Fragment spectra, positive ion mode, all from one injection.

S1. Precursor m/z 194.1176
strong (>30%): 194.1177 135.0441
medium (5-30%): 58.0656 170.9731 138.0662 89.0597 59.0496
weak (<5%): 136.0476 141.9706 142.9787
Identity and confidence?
Ion formula C11H16NO2+; adduct and structure open. RT 503 s.
Peak assignments: m/z 58.0656 C3H8N+ (C8H8O2 lost); m/z 59.0496 C3H7O+ (C8H9NO lost); m/z 135.0441 C8H7O2+ (C3H9N lost); m/z 194.1177 C11H16NO2+ precursor
Candidates, with the chance of each: 4-[2-(methylamino)propyl]benzoic acid, CNC(C)Cc1ccc(C(=O)O)cc1 as [M+H]+, p=0.06; 3,4-Methylenedioxy-N-methylamphetamine (MDMA), CNC(C)Cc1ccc2c(c1)OCO2 as [M+H]+, p=0.06; (4-carboxyphenyl)methyl-trimethylazanium, C[N+](C)(C)Cc1ccc(C(=O)O)cc1 as [M]+, p=0.05; something else, p=0.83

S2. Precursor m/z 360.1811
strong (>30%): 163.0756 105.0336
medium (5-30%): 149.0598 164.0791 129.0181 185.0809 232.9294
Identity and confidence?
Ion C20H26NO5+, likely [M+NH4]+ of C20H22O5; structure open. Likely class: Benzene and substituted derivatives. RT 494 s.
Peak assignments: m/z 105.0336 C7H5O+; m/z 129.0181 C5H5O4+; m/z 149.0598 C9H9O2+; m/z 163.0756 C10H11O2+ (C10H15NO3 lost); m/z 185.0809 C9H13O4+ (C11H13NO lost)
Candidates for C20H22O5 [M+NH4]+, with the chance of each: Di(propylene glycol) dibenzoate, CC(COCC(C)OC(=O)c1ccccc1)OC(=O)c1ccccc1, p=0.30; 2-(2-benzoyloxypropoxy)propyl benzoate, CC(COC(=O)c1ccccc1)OCC(C)OC(=O)c1ccccc1, p=0.14; 3-(3-benzoyloxypropoxy)propyl benzoate, O=C(OCCCOCCCOC(=O)c1ccccc1)c1ccccc1, p=0.08; 2-(1-benzoyloxypropan-2-yloxy)propyl benzoate, CC(COC(=O)c1ccccc1)OC(C)COC(=O)c1ccccc1, p=0.07; something else, p=0.41

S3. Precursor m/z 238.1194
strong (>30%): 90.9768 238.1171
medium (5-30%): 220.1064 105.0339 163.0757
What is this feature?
Unassigned. RT 463 s.

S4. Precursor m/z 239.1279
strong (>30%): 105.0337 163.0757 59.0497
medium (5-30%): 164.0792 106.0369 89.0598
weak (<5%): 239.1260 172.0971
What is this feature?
Ion C13H19O4+, likely [M+H]+ of C13H18O4; structure open. RT 484 s.
Peak assignments: m/z 59.0497 C3H7O+ (C10H12O3 lost); m/z 89.0598 C4H9O2+ (C9H10O2 lost); m/z 105.0337 C7H5O+ (C6H14O3 lost); m/z 163.0757 C10H11O2+ (C3H8O2 lost); m/z 239.1260 C13H19O4+ precursor
Candidates for C13H18O4 [M+H]+, with the chance of each: 2-[2-(2-methoxyethoxy)ethoxy]-1-phenylethanone, COCCOCCOCC(=O)c1ccccc1, p=0.14; 1-(2-hydroxypropoxy)propan-2-yl benzoate, CC(O)COCC(C)OC(=O)c1ccccc1, p=0.09; something else, p=0.77

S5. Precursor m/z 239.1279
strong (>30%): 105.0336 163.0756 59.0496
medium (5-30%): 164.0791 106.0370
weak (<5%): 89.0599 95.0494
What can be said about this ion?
Ion C13H19O4+, likely [M+H]+ of C13H18O4; structure open. RT 494 s.
Peak assignments: m/z 59.0496 C3H7O+ (C10H12O3 lost); m/z 89.0599 C4H9O2+ (C9H10O2 lost); m/z 95.0494 C6H7O+ (C7H12O3 lost); m/z 105.0336 C7H5O+ (C6H14O3 lost); m/z 163.0756 C10H11O2+ (C3H8O2 lost)
Candidates for C13H18O4 [M+H]+, with the chance of each: 2-[2-(2-methoxyethoxy)ethoxy]-1-phenylethanone, COCCOCCOCC(=O)c1ccccc1, p=0.14; 1-(2-hydroxypropoxy)propan-2-yl benzoate, CC(O)COCC(C)OC(=O)c1ccccc1, p=0.09; something else, p=0.77

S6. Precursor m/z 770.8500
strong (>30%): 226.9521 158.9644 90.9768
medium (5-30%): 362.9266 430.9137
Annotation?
Unknown. RT 459 s.

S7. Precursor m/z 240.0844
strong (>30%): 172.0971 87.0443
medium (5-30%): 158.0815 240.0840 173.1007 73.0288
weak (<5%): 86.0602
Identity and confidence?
Ion formula C9H15NNaO5+; adduct and structure open. This ion alone may not settle the call. RT 452 s.
Peak assignments: m/z 73.0288 C3H5O2+ (C6H10NNaO3 lost); m/z 86.0602 C4H8NO+ (C5H7NaO4 lost); m/z 87.0443 C4H7O2+ (C5H8NNaO3 lost); m/z 158.0815 C7H12NO3+ (C2H3NaO2 lost); m/z 172.0971 C8H14NO3+ (CHNaO2 lost); m/z 240.0840 C9H15NNaO5+ precursor

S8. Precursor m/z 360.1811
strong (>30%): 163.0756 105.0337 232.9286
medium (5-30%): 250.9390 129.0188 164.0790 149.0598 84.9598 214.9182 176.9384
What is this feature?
Ion formula C20H26NO5+; adduct and structure open. RT 474 s.
Peak assignments: m/z 105.0337 C7H5O+; m/z 129.0188 C5H5O4+; m/z 149.0598 C9H9O2+; m/z 163.0756 C10H11O2+ (C10H15NO3 lost)

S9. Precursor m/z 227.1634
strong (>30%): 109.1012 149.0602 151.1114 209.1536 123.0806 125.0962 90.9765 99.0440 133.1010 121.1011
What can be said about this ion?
Ion C13H23O3+, likely [M+H]+ of C13H22O3; structure open. RT 502 s.
Peak assignments: m/z 99.0440 C5H7O2+ (C8H16O lost); m/z 109.1012 C8H13+ (C5H10O3 lost); m/z 121.1011 C9H13+ (C4H10O3 lost); m/z 125.0962 C8H13O+ (C5H10O2 lost); m/z 133.1010 C10H13+ (C3H10O3 lost); m/z 151.1114 C10H15O+ (C3H8O2 lost); m/z 209.1536 C13H21O2+ (H2O lost)

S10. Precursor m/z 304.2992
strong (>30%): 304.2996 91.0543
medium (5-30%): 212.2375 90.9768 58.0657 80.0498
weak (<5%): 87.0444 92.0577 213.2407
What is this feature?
Benzododecinium, CCCCCCCCCCCC[N+](C)(C)Cc1ccccc1 or a close isomer (C21H38N, [M]+). Likely class: Benzene and substituted derivatives. RT 461 s.
Peak assignments: m/z 58.0657 C3H8N+; m/z 80.0498 C5H6N+; m/z 91.0543 C7H7+; m/z 212.2375 C14H30N+ (C7H8 lost); m/z 304.2996 C21H38N+ precursor
Candidates for C21H38N [M]+, with the chance of each: Benzododecinium, CCCCCCCCCCCC[N+](C)(C)Cc1ccccc1, p=0.46; something else, p=0.54

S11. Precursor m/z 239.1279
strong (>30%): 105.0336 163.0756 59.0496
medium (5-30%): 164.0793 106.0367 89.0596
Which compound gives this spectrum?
Ion C13H19O4+, likely [M+H]+ of C13H18O4; structure open. RT 514 s.
Peak assignments: m/z 59.0496 C3H7O+ (C10H12O3 lost); m/z 89.0596 C4H9O2+ (C9H10O2 lost); m/z 105.0336 C7H5O+ (C6H14O3 lost); m/z 163.0756 C10H11O2+ (C3H8O2 lost)
Candidates for C13H18O4 [M+H]+, with the chance of each: 2-[2-(2-methoxyethoxy)ethoxy]-1-phenylethanone, COCCOCCOCC(=O)c1ccccc1, p=0.14; 1-(2-hydroxypropoxy)propan-2-yl benzoate, CC(O)COCC(C)OC(=O)c1ccccc1, p=0.09; something else, p=0.77

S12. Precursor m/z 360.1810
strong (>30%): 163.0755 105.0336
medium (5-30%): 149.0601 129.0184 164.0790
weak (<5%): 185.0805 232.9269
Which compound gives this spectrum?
Ion C20H26NO5+, likely [M+NH4]+ of C20H22O5; structure open. Likely class: Benzene and substituted derivatives. RT 504 s.
Peak assignments: m/z 105.0336 C7H5O+; m/z 129.0184 C5H5O4+; m/z 149.0601 C9H9O2+; m/z 163.0755 C10H11O2+ (C10H15NO3 lost); m/z 185.0805 C9H13O4+ (C11H13NO lost)
Candidates for C20H22O5 [M+NH4]+, with the chance of each: Di(propylene glycol) dibenzoate, CC(COCC(C)OC(=O)c1ccccc1)OC(=O)c1ccccc1, p=0.30; 2-(2-benzoyloxypropoxy)propyl benzoate, CC(COC(=O)c1ccccc1)OCC(C)OC(=O)c1ccccc1, p=0.14; 3-(3-benzoyloxypropoxy)propyl benzoate, O=C(OCCCOCCCOC(=O)c1ccccc1)c1ccccc1, p=0.08; 2-(1-benzoyloxypropan-2-yloxy)propyl benzoate, CC(COC(=O)c1ccccc1)OC(C)COC(=O)c1ccccc1, p=0.07; something else, p=0.41

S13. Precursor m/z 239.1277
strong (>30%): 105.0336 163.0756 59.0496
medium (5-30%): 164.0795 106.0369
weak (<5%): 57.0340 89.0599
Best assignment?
Ion C13H19O4+, likely [M+H]+ of C13H18O4; structure open. RT 504 s.
Peak assignments: m/z 57.0340 C3H5O+ (C10H14O3 lost); m/z 59.0496 C3H7O+ (C10H12O3 lost); m/z 89.0599 C4H9O2+ (C9H10O2 lost); m/z 105.0336 C7H5O+ (C6H14O3 lost); m/z 163.0756 C10H11O2+ (C3H8O2 lost)
Candidates for C13H18O4 [M+H]+, with the chance of each: 2-[2-(2-methoxyethoxy)ethoxy]-1-phenylethanone, COCCOCCOCC(=O)c1ccccc1, p=0.14; 1-(2-hydroxypropoxy)propan-2-yl benzoate, CC(O)COCC(C)OC(=O)c1ccccc1, p=0.09; something else, p=0.77

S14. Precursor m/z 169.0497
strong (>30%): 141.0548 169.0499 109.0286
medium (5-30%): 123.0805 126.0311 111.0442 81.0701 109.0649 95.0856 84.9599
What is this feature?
Ion C8H9O4+, likely [M+H]+ of C8H8O4; structure open. RT 499 s.
Peak assignments: m/z 81.0701 C6H9+ (C2O4 lost); m/z 109.0286 C6H5O2+ (C2H4O2 lost); m/z 111.0442 C6H7O2+ (C2H2O2 lost); m/z 126.0311 C6H6O3+•; m/z 141.0548 C7H9O3+ (CO lost); m/z 169.0499 C8H9O4+ precursor
Candidates for C8H8O4 [M+H]+, with the chance of each: 2,6-Dimethoxyquinone, COC1=CC(=O)C=C(OC)C1=O, p=0.18; 2,5-Dimethoxy-1,4-benzoquinone, COC1=CC(=O)C(OC)=CC1=O, p=0.14; 4,5-dimethoxycyclohexa-3,5-diene-1,2-dione, COC1=CC(=O)C(=O)C=C1OC, p=0.05; 3,5-dimethoxycyclohexa-3,5-diene-1,2-dione, COC1=CC(=O)C(=O)C(OC)=C1, p=0.04; something else, p=0.59

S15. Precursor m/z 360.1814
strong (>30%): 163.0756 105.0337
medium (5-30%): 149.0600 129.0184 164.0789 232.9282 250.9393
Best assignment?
Ion C20H26NO5+, likely [M+NH4]+ of C20H22O5; structure open. Likely class: Benzene and substituted derivatives. RT 484 s.
Peak assignments: m/z 105.0337 C7H5O+; m/z 129.0184 C5H5O4+; m/z 149.0600 C9H9O2+; m/z 163.0756 C10H11O2+ (C10H15NO3 lost)
Candidates for C20H22O5 [M+NH4]+, with the chance of each: Di(propylene glycol) dibenzoate, CC(COCC(C)OC(=O)c1ccccc1)OC(=O)c1ccccc1, p=0.30; 2-(2-benzoyloxypropoxy)propyl benzoate, CC(COC(=O)c1ccccc1)OCC(C)OC(=O)c1ccccc1, p=0.14; 3-(3-benzoyloxypropoxy)propyl benzoate, O=C(OCCCOCCCOC(=O)c1ccccc1)c1ccccc1, p=0.08; 2-(1-benzoyloxypropan-2-yloxy)propyl benzoate, CC(COC(=O)c1ccccc1)OC(C)COC(=O)c1ccccc1, p=0.07; something else, p=0.41

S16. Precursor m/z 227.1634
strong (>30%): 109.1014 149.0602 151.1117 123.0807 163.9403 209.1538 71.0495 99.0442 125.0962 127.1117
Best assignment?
Ion C13H23O3+, likely [M+H]+ of C13H22O3; structure open. RT 491 s.
Peak assignments: m/z 71.0495 C4H7O+ (C9H16O2 lost); m/z 99.0442 C5H7O2+ (C8H16O lost); m/z 109.1014 C8H13+ (C5H10O3 lost); m/z 125.0962 C8H13O+ (C5H10O2 lost); m/z 127.1117 C8H15O+ (C5H8O2 lost); m/z 151.1117 C10H15O+ (C3H8O2 lost); m/z 209.1538 C13H21O2+ (H2O lost)

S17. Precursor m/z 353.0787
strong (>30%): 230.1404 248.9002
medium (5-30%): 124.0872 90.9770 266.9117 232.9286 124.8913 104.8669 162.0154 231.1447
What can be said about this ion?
No annotation. RT 472 s.

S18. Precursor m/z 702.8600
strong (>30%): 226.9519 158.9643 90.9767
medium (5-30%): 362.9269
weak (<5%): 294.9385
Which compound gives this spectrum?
Unassigned. RT 462 s.

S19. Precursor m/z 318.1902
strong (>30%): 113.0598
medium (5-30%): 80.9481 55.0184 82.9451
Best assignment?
Ion C15H28NO6+, likely [M+NH4]+ of C15H24O6; structure open. RT 456 s.
Peak assignments: m/z 55.0184 C3H3O+; m/z 113.0598 C6H9O2+
Candidates for C15H24O6 [M+NH4]+, with the chance of each: 2-[2-(2-prop-2-enoyloxypropoxy)propoxy]propyl prop-2-enoate, C=CC(=O)OCC(C)OCC(C)OCC(C)OC(=O)C=C, p=0.40; C=CC(=O)OCC(C)OCC(C)OC(C)COC(=O)C=C, p=0.13; C=CC(=O)OC(C)COCC(C)OCC(C)OC(=O)C=C, p=0.08; C=CC(=O)OCC(C)OC(C)COCC(C)OC(=O)C=C, p=0.03; 3-[3-(3-prop-2-enoyloxypropoxy)propoxy]propyl prop-2-enoate, C=CC(=O)OCCCOCCCOCCCOC(=O)C=C, p=0.03; something else, p=0.33

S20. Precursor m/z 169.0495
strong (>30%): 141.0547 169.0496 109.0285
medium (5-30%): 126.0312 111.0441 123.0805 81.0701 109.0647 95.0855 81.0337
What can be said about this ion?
Ion formula C8H9O4+; adduct and structure open. RT 509 s.
Peak assignments: m/z 81.0337 C5H5O+ (C3H4O3 lost); m/z 81.0701 C6H9+ (C2O4 lost); m/z 109.0285 C6H5O2+ (C2H4O2 lost); m/z 111.0441 C6H7O2+ (C2H2O2 lost); m/z 126.0312 C6H6O3+•; m/z 141.0547 C7H9O3+ (CO lost); m/z 169.0496 C8H9O4+ precursor

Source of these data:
Species: Homo sapiens
Instrument: Q Exactive
Extract: ethanol-water (9:1)
Material: oral cavity swab
Method: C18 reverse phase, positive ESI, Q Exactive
Time: day 6
Tags: SEED, untargeted metabolomics, fecal
Accession: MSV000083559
